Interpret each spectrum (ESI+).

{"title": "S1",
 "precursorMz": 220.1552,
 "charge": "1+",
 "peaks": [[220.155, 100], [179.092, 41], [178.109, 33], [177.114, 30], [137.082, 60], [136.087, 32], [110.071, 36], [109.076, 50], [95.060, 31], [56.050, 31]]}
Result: Ion formula C11H18N5+; adduct and structure open. Another ion of the same compound would help confirm this. Observed at 309 s.

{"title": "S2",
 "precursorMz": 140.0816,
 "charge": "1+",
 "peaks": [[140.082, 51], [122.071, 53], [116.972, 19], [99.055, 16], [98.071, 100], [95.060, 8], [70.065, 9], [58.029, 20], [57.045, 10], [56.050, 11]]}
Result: Ion formula C6H10N3O+; adduct and structure open. Observed at 309 s.

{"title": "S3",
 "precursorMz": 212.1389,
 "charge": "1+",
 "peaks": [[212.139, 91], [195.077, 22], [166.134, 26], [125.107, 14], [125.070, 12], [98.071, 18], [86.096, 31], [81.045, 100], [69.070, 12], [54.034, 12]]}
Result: Ion C10H18N3O2+, likely [M+H]+ of C10H17N3O2; structure open. Class: Carboxylic acids and derivatives. Observed at 310 s.

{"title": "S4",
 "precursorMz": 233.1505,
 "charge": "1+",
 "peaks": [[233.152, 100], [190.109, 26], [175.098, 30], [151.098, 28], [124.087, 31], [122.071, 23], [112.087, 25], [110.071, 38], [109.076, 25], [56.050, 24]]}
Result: Ion formula C11H17N6+; adduct and structure open. Another ion of the same compound would help confirm this. Observed at 311 s.

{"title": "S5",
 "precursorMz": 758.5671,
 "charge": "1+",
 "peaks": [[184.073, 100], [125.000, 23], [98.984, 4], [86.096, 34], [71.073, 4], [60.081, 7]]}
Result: phosphatidylcholine; PC 34:2; C42H80NO8P; [M+H]+. Observed at 308 s.

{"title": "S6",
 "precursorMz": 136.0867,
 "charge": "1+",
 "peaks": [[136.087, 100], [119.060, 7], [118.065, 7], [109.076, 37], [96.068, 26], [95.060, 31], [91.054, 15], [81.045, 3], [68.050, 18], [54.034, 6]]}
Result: Ion formula C7H10N3+; adduct and structure open. Observed at 310 s.

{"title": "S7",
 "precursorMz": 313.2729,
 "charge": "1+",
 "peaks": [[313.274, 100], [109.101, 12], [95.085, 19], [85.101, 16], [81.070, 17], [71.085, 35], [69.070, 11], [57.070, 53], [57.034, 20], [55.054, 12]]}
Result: [M+H-H2O]+ of MG 16:0, C19H38O4. Observed at 309 s.

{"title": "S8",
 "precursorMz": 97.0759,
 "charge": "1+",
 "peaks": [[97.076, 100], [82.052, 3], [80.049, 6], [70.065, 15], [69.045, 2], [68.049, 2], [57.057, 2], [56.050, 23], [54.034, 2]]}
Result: Ion formula C5H9N2+; adduct and structure open. Observed at 310 s.

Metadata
Organism or sample type: Mus musculus
Mass spectrometer: Q Exactive
Preparation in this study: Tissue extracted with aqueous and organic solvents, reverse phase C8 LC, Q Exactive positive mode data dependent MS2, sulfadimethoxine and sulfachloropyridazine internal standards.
Material: small intestine tissue
Health: healthy
Treatment: uninfected control
Distance from anus: 15 cm
Time: 12 days post infection
Setting: ileum
Method: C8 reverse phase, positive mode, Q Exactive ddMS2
Data set: Mice GIMap Small-Intestine Positive
